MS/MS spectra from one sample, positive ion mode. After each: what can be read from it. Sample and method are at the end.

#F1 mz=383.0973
287.0544 <100%> C15H11O6+ (C2H8O4 lost), 259.0597 <92%> C14H11O5+, 263.0546 <67%> C13H11O6+, 245.0442 <61%> C13H9O5+, 273.0390 <60%> C14H9O6+, 291.0492 <57%> C14H11O7+ (C3H8O3 lost), 347.0761 <55%> C17H15O8+ (2 H2O lost), 231.0650 <53%> C13H11O4+
315.0490 <49%> C16H11O7+ (CH8O3 lost), 365.0868 <47%> C17H17O9+ (H2O lost), 275.0909 <41%> C15H15O5+, 217.0496 <41%> C12H9O4+, 303.0855 <33%> C16H15O6+ (CH4O4 lost), 305.0650 <32%> C15H13O7+ (C2H6O3 lost), 221.0444 <29%> C11H9O5+, 235.0600 <26%> C12H11O5+
179.0338 <20%> C9H7O4+, 323.0758 <18%> C15H15O8+ (C2H4O2 lost)
Ion formula C17H19O10+; adduct and structure open. (p = 0.98). Eluted at 1.7 min.

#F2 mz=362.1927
162.0762 <100%> C6H12NO4+, 86.0965 <83%> C5H12N+, 173.1286 <53%> C8H17N2O2+, 249.1081 <41%> C9H17N2O6+, 187.1442 <36%> C9H19N2O2+, 201.1234 <30%> C9H17N2O3+, 116.0707 <29%> C5H10NO2+, 130.0499 <20%> C5H8NO3+
236.1494 <15%> C10H22NO5+, 84.0446 <11%> C4H6NO+, 134.0811 <11%> C5H12NO3+, 60.0448 <10%> C2H6NO+, 215.1391 <10%> C10H19N2O3+, 231.0985 <7%> C9H15N2O5+, 72.0810 <6%> C4H10N+, 203.1026 <6%> C8H15N2O4+
148.0606 <6%> C5H10NO4+, 344.2072 <5%>
C15H28N3O7+; most likely C15H27N3O7 as [M+H]+. No structure assigned. (p = 0.99). Eluted at 1.4 min.

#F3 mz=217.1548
146.1176 <100%> C7H16NO2+ (C3H5NO lost), 86.0966 <99%> C5H12N+, 157.1338 <25%> C8H17N2O+ (C2H4O2 lost), 72.0810 <5%> C4H10N+, 217.1562 <4%> C10H21N2O3+ precursor
C10H21N2O3+; most likely C10H20N2O3 as [M+H]+. No structure assigned. Class: Carboxylic acids and derivatives. (p = 0.99). Eluted at 1.6 min.

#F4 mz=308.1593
166.0863 <100%> C9H12NO2+, 120.0808 <95%> C8H10N+, 115.0867 <93%> C5H11N2O+, 143.0816 <54%> C6H11N2O2+, 277.0030 <20%>, 237.1237 <16%> C12H17N2O3+ (C3H5NO lost), 144.0657 <6%> C6H10NO3+, 308.1574 <6%> C15H22N3O4+ precursor
199.0158 <6%>, 167.0897 <5%>, 161.0921 <5%> C6H13N2O3+, 234.9922 <4%>
C15H22N3O4+; most likely C15H21N3O4 as [M+H]+. No structure assigned. (p = 0.97). Eluted at 1.5 min.

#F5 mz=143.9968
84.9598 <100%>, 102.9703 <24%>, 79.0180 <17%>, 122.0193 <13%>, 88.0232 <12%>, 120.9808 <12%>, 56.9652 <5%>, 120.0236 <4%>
Unassigned. Eluted at 1.6 min.

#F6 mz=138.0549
138.0550 <100%> C7H8NO2+ precursor, 120.0444 <34%> C7H6NO+ (H2O lost), 56.9652 <19%>, 114.9708 <5%>, 96.0443 <4%> C5H6NO+ (C2H2O lost), 128.9506 <4%>, 110.0601 <3%> C6H8NO+ (CO lost), 67.0546 <2%> C5H7+ (C2HNO2 lost)
115.9699 <2%>, 82.0653 <2%> C5H8N+ (C2O2 lost), 81.0699 <1%>, 83.0491 <1%> C5H7O+ (C2HNO lost), 84.9598 <1%>
Ion formula C7H8NO2+; adduct and structure open. Class: Benzene and substituted derivatives. (p = 1.00). Eluted at 1.2 min.

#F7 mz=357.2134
70.0654 <100%> C4H8N+, 116.0707 <61%> C5H10NO2+, 245.1130 <35%> C10H17N2O5+, 86.0965 <27%> C5H12N+, 214.1548 <25%> C10H20N3O2+, 197.1283 <25%> C10H17N2O2+, 196.1445 <23%> C10H18N3O+, 242.1499 <19%> C11H20N3O3+
226.1191 <17%> C10H16N3O3+, 132.1019 <14%> C6H14NO2+, 224.1397 <13%> C11H18N3O2+, 129.0657 <11%> C5H9N2O2+, 84.0443 <10%> C4H6NO+, 187.1084 <10%> C8H15N2O3+, 181.0971 <9%> C9H13N2O2+, 229.1545 <9%> C11H21N2O3+
357.2148 <7%> C16H29N4O5+ precursor, 115.0866 <7%> C5H11N2O+
C16H29N4O5+; most likely C16H28N4O5 as [M+H]+. No structure assigned. Class: Carboxylic acids and derivatives. (p = 0.97). Eluted at 1.5 min.
Possible structures for C16H28N4O5 [M+H]+ (probability): Gln-Ile-Pro, CCC(C)C(NC(=O)C(N)CCC(N)=O)C(=O)N1CCCC1C(=O)O, p=0.14; Gln-Leu-Pro, CC(C)CC(NC(=O)C(N)CCC(N)=O)C(=O)N1CCCC1C(=O)O, p=0.08; other, p=0.78

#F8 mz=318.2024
159.1128 <100%> C7H15N2O2+, 187.1076 <25%> C8H15N2O3+, 72.0810 <18%> C4H10N+, 86.0965 <8%> C5H12N+, 114.0913 <7%> C6H12NO+, 87.0553 <7%> C3H7N2O+, 60.0447 <5%> C2H6NO+, 132.1018 <4%> C6H14NO2+
173.1283 <4%> C8H17N2O2+
C14H28N3O5+; most likely C14H27N3O5 as [M+H]+. No structure assigned. Class: Carboxylic acids and derivatives. (p = 1.00). Eluted at 1.6 min.
Possible structures for C14H27N3O5 [M+H]+ (probability): Ser-Val-Leu, CC(C)CC(NC(=O)C(NC(=O)C(N)CO)C(C)C)C(=O)O, p=0.15; Ser-Val-Ile, CCC(C)C(NC(=O)C(NC(=O)C(N)CO)C(C)C)C(=O)O, p=0.12; other, p=0.73

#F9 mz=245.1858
245.1858 <100%> C12H25N2O3+ precursor, 199.1803 <13%> C11H23N2O+ (CH2O2 lost), 60.0812 <10%> C3H10N+, 86.0965 <5%> C5H12N+, 127.0389 <4%> C6H7O3+, 158.1176 <4%> C8H16NO2+ (C4H9NO lost), 240.9099 <3%>, 58.0657 <3%> C3H8N+
86.0601 <3%> C4H8NO+, 84.9598 <2%>, 69.0338 <1%> C4H5O+, 212.9149 <1%>, 101.0234 <1%> C4H5O3+, 70.0656 <1%> C4H8N+, 222.8993 <1%>, 148.8980 <1%>
85.0283 <1%> C4H5O2+, 112.1117 <1%> C7H14N+
Ion formula C12H25N2O3+; adduct and structure open. Class: Carboxylic acids and derivatives. (p = 1.00). Eluted at 1.3 min.

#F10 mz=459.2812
72.0811 <100%> C4H10N+, 185.1649 <90%> C10H21N2O+, 247.1288 <88%> C10H19N2O5+, 86.0965 <82%> C5H12N+, 213.1599 <74%> C11H21N2O2+, 148.0606 <41%> C5H10NO4+, 70.0654 <24%> C4H8N+, 229.1545 <17%> C11H21N2O3+
312.2286 <9%> C16H30N3O3+, 89.0598 <7%> C4H9O2+, 248.1320 <5%>, 120.0807 <5%> C8H10N+
C21H39N4O7+; most likely C21H38N4O7 as [M+H]+. No structure assigned. Class: Polypeptides. (p = 0.99). Eluted at 1.6 min.

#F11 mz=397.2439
213.1233 <100%> C10H17N2O3+, 70.0654 <78%> C4H8N+, 141.1021 <31%> C7H13N2O+, 169.0971 <21%> C8H13N2O2+, 116.0705 <19%> C5H10NO2+, 229.1543 <17%> C11H21N2O3+, 86.0965 <13%> C5H12N+, 326.2064 <7%> C16H28N3O4+ (C3H5NO lost)
214.1266 <5%>, 120.0808 <4%> C8H10N+, 187.1443 <4%> C9H19N2O2+
C19H33N4O5+; most likely C19H32N4O5 as [M+H]+. No structure assigned. Class: Polypeptides. (p = 0.99). Eluted at 1.7 min.

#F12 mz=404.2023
86.0965 <100%> C5H12N+, 162.0762 <43%> C6H12NO4+, 215.1395 <30%> C10H19N2O3+, 243.1331 <22%> C11H19N2O4+, 84.0445 <16%> C4H6NO+, 327.0321 <16%>, 273.1071 <16%> C11H17N2O6+, 70.0655 <14%> C4H8N+
144.0660 <13%> C6H10NO3+, 102.0551 <12%> C4H8NO2+, 72.0809 <10%> C4H10N+, 116.0706 <9%> C5H10NO2+, 130.0500 <8%> C5H8NO3+
C17H30N3O8+; most likely C17H29N3O8 as [M+H]+. No structure assigned. (p = 0.98). Eluted at 1.5 min.

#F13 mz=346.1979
157.1336 <100%> C8H17N2O+, 162.0762 <94%> C6H12NO4+, 86.0965 <89%> C5H12N+, 116.0707 <22%> C5H10NO2+, 185.1285 <19%> C9H17N2O2+, 130.0500 <18%> C5H8NO3+, 84.0444 <12%> C4H6NO+, 72.0810 <9%> C4H10N+
145.0498 <5%> C6H9O4+, 158.1372 <5%>
C15H28N3O6+; most likely C15H27N3O6 as [M+H]+. No structure assigned. (p = 0.96). Eluted at 1.2 min.

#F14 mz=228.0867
168.0656 <100%> C8H10NO3+ (C2H4O2 lost), 124.0394 <45%> C6H6NO2+, 86.0966 <8%>, 228.0868 <6%> C10H14NO5+ precursor, 124.0757 <5%> C7H10NO+, 163.9402 <5%>, 70.0655 <5%> C4H8N+
Best ion formula, uncertain: C10H14NO5+. (p = 0.74). Eluted at 1.4 min.

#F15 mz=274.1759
256.1653 <100%> C12H22N3O3+ (H2O lost), 197.1284 <66%> C10H17N2O2+ (C2H7NO2 lost), 86.0965 <54%> C5H12N+, 83.0605 <52%> C4H7N2+, 146.1176 <50%> C7H16NO2+, 257.1483 <37%> C12H21N2O4+ (NH3 lost), 84.0445 <35%> C4H6NO+, 196.1446 <24%> C10H18N3O+ (C2H6O3 lost)
225.1233 <11%> C11H17N2O3+ (CH7NO lost), 101.0710 <7%> C4H9N2O+, 232.9278 <7%>, 129.0658 <6%> C5H9N2O2+, 141.0657 <5%> C6H9N2O2+, 207.0654 <4%>
C12H24N3O4+; most likely C12H23N3O4 as [M+H]+. No structure assigned. Class: Carboxylic acids and derivatives. (p = 1.00). Eluted at 1.6 min.
Possible structures for C12H23N3O4 [M+H]+ (probability): COC(=O)C(CC(C)C)NC(=O)C(N)CCC(N)=O (in silico), p=0.18; other, p=0.82

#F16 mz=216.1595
198.1488 <100%> C11H20NO2+ (H2O lost), 86.0601 <43%> C4H8NO+, 216.1595 <31%> C11H22NO3+ precursor, 87.0441 <29%> C4H7O2+, 130.1226 <16%> C7H16NO+ (C4H6O2 lost), 98.0600 <9%> C5H8NO+, 95.0854 <8%> C7H11+, 199.1521 <5%>
C11H22NO3+; most likely C11H21NO3 as [M+H]+. No structure assigned. Class: Carboxylic acids and derivatives. (p = 0.93). Eluted at 1.7 min.

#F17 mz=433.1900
201.1234 <100%> C9H17N2O3+, 86.0966 <46%> C5H12N+, 89.0597 <45%> C4H9O2+, 205.0817 <37%> C7H13N2O5+, 148.0604 <35%> C5H10NO4+, 133.0858 <34%> C6H13O3+, 229.1186 <25%> C10H17N2O4+, 72.0810 <20%> C4H10N+
127.0501 <17%> C5H7N2O2+, 177.1125 <14%>, 183.1129 <14%> C9H15N2O2+, 102.0552 <14%> C4H8NO2+, 70.0654 <13%> C4H8N+, 88.0395 <7%> C3H6NO2+, 415.2560 <7%>, 156.1019 <6%> C8H14NO2+
141.1024 <5%> C7H13N2O+, 231.0971 <5%> C9H15N2O5+
C17H29N4O9+; most likely C17H28N4O9 as [M+H]+. No structure assigned. Class: Polypeptides. (p = 0.99). Eluted at 1.2 min.

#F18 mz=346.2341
86.0965 <100%> C5H12N+, 199.1805 <38%> C11H23N2O+, 227.1754 <13%> C12H23N2O2+, 215.1394 <12%> C10H19N2O3+, 157.1332 <6%> C8H17N2O+, 162.0759 <6%> C6H12NO4+, 104.0707 <6%> C4H10NO2+, 328.2243 <5%> C16H30N3O4+ (H2O lost)
72.0809 <5%> C4H10N+, 186.1235 <5%> C8H16N3O2+
C16H32N3O5+; most likely C16H31N3O5 as [M+H]+. No structure assigned. (p = 0.97). Eluted at 1.6 min.

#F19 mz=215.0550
156.0418 <100%> C7H8O4+•, 171.0652 <59%> C8H11O4+ (CO2 lost), 125.0234 <30%> C6H5O3+ (C3H6O3 lost), 113.0229 <19%> C5H5O3+, 183.0293 <18%> C8H7O5+ (CH4O lost), 84.9601 <14%>, 111.0441 <12%> C6H7O2+, 98.0364 <11%>
113.0599 <10%> C6H9O2+, 149.9406 <10%>, 83.0493 <8%> C5H7O+, 176.9387 <8%>, 155.0701 <5%>, 204.9328 <5%>, 158.9275 <4%>, 215.0550 <4%> C9H11O6+ precursor
Ion formula C9H11O6+; adduct and structure open. (p = 0.94). Eluted at 1.5 min.

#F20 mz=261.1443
86.0965 <100%> C5H12N+, 201.1233 <75%> C9H17N2O3+ (C2H4O2 lost), 146.1175 <70%> C7H16NO2+, 88.0393 <28%> C3H6NO2+, 166.0862 <26%> C9H12NO2+ (C2H9NO3 lost), 141.1021 <24%> C7H13N2O+, 226.1074 <14%> C11H16NO4+ (H2O + NH3 lost), 183.1128 <13%> C9H15N2O2+ (C2H6O3 lost)
132.1019 <8%> C6H14NO2+, 69.0701 <7%> C5H9+, 156.1020 <6%> C8H14NO2+, 261.1469 <6%> C11H21N2O5+ precursor, 110.0237 <5%> C5H4NO2+, 243.1339 <5%> C11H19N2O4+ (H2O lost), 184.0969 <5%> C9H14NO3+ (C2H7NO2 lost), 229.1183 <4%> C10H17N2O4+ (CH4O lost)
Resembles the [M+H]+ spectrum of aspartylleucine (CC(C)CC(NC(=O)C(N)CC(=O)O)C(=O)O, m/z 247.1288); the precursor differs by +CH2. That gives C11H20N2O5 ([M+H]+). Likely change: one more CH2 (methylated form or homolog). The formula is firmer than the structure. Eluted at 1.6 min.

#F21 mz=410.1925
72.0810 <100%> C4H10N+, 201.1230 <61%> C9H17N2O3+, 136.0756 <42%> C8H10NO+, 229.1182 <35%> C10H17N2O4+, 102.0550 <21%> C4H8NO2+, 235.1437 <19%> C13H19N2O2+, 70.0654 <8%> C4H8N+, 182.0808 <8%> C9H12NO3+
120.0809 <8%> C8H10N+, 247.1084 <8%> C13H15N2O3+, 293.1133 <7%> C14H17N2O5+, 86.0964 <7%> C5H12N+, 138.0548 <6%> C7H8NO2+, 84.0445 <5%> C4H6NO+, 183.1127 <5%> C9H15N2O2+, 165.0538 <5%> C9H9O3+
199.0708 <5%> C8H11N2O4+, 216.0990 <5%>
C19H28N3O7+; most likely C19H27N3O7 as [M+H]+. No structure assigned. Class: Polypeptides. (p = 0.97). Eluted at 1.4 min.
Possible structures for C19H27N3O7 [M+H]+ (probability): Val-Glu-Tyr, CC(C)C(N)C(=O)NC(CCC(=O)O)C(=O)NC(Cc1ccc(O)cc1)C(=O)O, p=0.44; Glu-Val-Tyr, CC(C)C(NC(=O)C(N)CCC(=O)O)C(=O)NC(Cc1ccc(O)cc1)C(=O)O, p=0.05; other, p=0.51

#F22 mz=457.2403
70.0654 <100%> C4H8N+, 229.1547 <92%> C11H21N2O3+, 245.1131 <71%> C10H17N2O5+, 86.0966 <30%> C5H12N+, 184.0718 <10%> C7H10N3O3+, 229.0931 <9%> C8H13N4O4+, 72.0811 <8%> C4H10N+, 212.0656 <8%> C8H10N3O4+
87.0554 <7%> C3H7N2O+, 185.1650 <7%> C10H21N2O+, 167.0452 <7%> C7H7N2O3+
C19H33N6O7+; most likely C19H32N6O7 as [M+H]+. No structure assigned. Class: Polypeptides. (p = 0.99). Eluted at 1.5 min.

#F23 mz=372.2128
259.1285 <100%> C11H19N2O5+, 70.0654 <99%> C4H8N+, 86.0965 <22%> C5H12N+, 162.0761 <19%> C6H12NO4+, 183.1491 <18%> C10H19N2O+, 372.2127 <17%> C17H30N3O6+ precursor, 211.1442 <14%> C11H19N2O2+, 89.0598 <12%> C4H9O2+
133.0858 <8%> C6H13O3+, 116.0706 <7%> C5H10NO2+, 260.1316 <5%>, 72.0810 <5%> C4H10N+
C17H30N3O6+; most likely C17H29N3O6 as [M+H]+. No structure assigned. (p = 0.98). Eluted at 1.7 min.

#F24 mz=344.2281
89.0597 <100%> C4H9O2+, 133.0858 <71%> C6H13O3+, 327.2008 <35%> C14H31O8+ (NH3 lost), 72.0810 <34%>, 177.1121 <14%> C8H17O4+, 86.0964 <12%>, 70.0653 <11%>, 214.1184 <9%>
116.0705 <7%>, 231.1340 <6%>
Ion formula C14H34NO8+; adduct and structure open. Class: Organooxygen compounds. (p = 1.00). Eluted at 1.7 min.

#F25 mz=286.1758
70.0654 <100%> C4H8N+, 127.0866 <95%> C6H11N2O+, 155.0815 <63%> C7H11N2O2+, 229.1547 <20%> C11H21N2O3+ (C2H3NO lost), 286.1754 <13%> C13H24N3O4+ precursor, 86.0965 <5%> C5H12N+
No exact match. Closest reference: diprotin A, CCC(C)C(N)C(=O)N1CCCC1C(=O)NC(C(=O)O)C(C)CC ([M+H]+ 342.2387), shifted by -56.0626 (-C4H8). So [M+H]+ of C13H23N3O4. Treat the relationship as a lead only. Eluted at 1.4 min.

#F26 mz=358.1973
70.0654 <100%> C4H8N+, 245.1131 <55%> C10H17N2O5+, 86.0965 <28%> C5H12N+, 116.0706 <18%> C5H10NO2+, 132.1018 <15%> C6H14NO2+, 181.0972 <15%> C9H13N2O2+, 209.0921 <12%> C10H13N2O3+, 183.1494 <11%> C10H19N2O+
358.1975 <9%> C16H28N3O6+ precursor, 211.1442 <7%> C11H19N2O2+, 197.1294 <6%> C10H17N2O2+, 84.0445 <6%> C4H6NO+, 226.1190 <5%> C10H16N3O3+, 72.0811 <4%> C4H10N+, 214.1544 <4%> C10H20N3O2+, 196.1446 <4%> C10H18N3O+
C16H28N3O6+; most likely C16H27N3O6 as [M+H]+. No structure assigned. (p = 0.94). Eluted at 1.4 min.

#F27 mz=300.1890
70.0654 <100%> C4H8N+, 141.1023 <36%> C7H13N2O+, 169.0972 <33%> C8H13N2O2+, 116.0707 <26%> C5H10NO2+, 89.0598 <26%>, 133.0859 <13%>, 157.1337 <12%> C8H17N2O+, 86.0966 <12%> C5H12N+
300.1917 <10%> C14H26N3O4+ precursor, 283.1744 <10%>, 229.1548 <9%> C11H21N2O3+ (C3H5NO lost), 203.1391 <6%> C9H19N2O3+ (C5H7NO lost), 132.1018 <5%> C6H14NO2+
C14H26N3O4+; most likely C14H25N3O4 as [M+H]+. No structure assigned. Class: Carboxylic acids and derivatives. (p = 0.99). Eluted at 1.5 min.
Possible structures for C14H25N3O4 [M+H]+ (probability): Ala-Ile-Pro, CCC(C)C(NC(=O)C(C)N)C(=O)N1CCCC1C(=O)O, p=0.21; Ala-Leu-Pro, CC(C)CC(NC(=O)C(C)N)C(=O)N1CCCC1C(=O)O, p=0.07; other, p=0.72

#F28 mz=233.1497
146.1176 <100%> C7H16NO2+ (C3H5NO2 lost), 86.0965 <73%> C5H12N+, 173.1286 <45%> C8H17N2O2+ (C2H4O2 lost), 60.0448 <36%> C2H6NO+, 233.1497 <14%> C10H21N2O4+ precursor, 70.0291 <6%>, 87.0554 <5%> C3H7N2O+
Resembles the [M+H]+ spectrum of Ser-Ile (CCC(C)C(NC(=O)C(N)CO)C(=O)O, m/z 219.1339); the precursor differs by +CH2. Ion C10H21N2O4+, neutral C10H20N2O4. Likely change: one more CH2 (methylated form or homolog). Treat the relationship as a lead only. Eluted at 1.5 min.

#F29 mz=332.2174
86.0965 <100%> C5H12N+, 162.0762 <35%> C6H12NO4+, 199.1805 <26%> C11H23N2O+, 143.1178 <21%> C7H15N2O+, 149.0599 <17%> C9H9O2+, 116.0705 <11%> C5H10NO2+, 72.0811 <10%> C4H10N+, 130.0500 <9%> C5H8NO3+
227.1758 <9%> C12H23N2O2+, 219.0976 <8%> C8H15N2O5+, 185.1653 <6%> C10H21N2O+, 84.0447 <6%> C4H6NO+
C15H30N3O5+; most likely C15H29N3O5 as [M+H]+. No structure assigned. (p = 0.99). Eluted at 1.3 min.
Possible structures for C15H29N3O5 [M+H]+ (probability): Leu-Leu-Ser, CC(C)CC(N)C(=O)NC(CC(C)C)C(=O)NC(CO)C(=O)O, p=0.07; Ile-Leu-Ser, CCC(C)C(N)C(=O)NC(CC(C)C)C(=O)NC(CO)C(=O)O, p=0.03; other, p=0.90

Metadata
Source given for the study: environmental samples
MS platform: Q Exactive
Preparation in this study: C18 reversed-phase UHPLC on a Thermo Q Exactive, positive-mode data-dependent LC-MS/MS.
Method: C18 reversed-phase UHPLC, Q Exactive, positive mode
Title: EMP 500 Metabolomics
Repository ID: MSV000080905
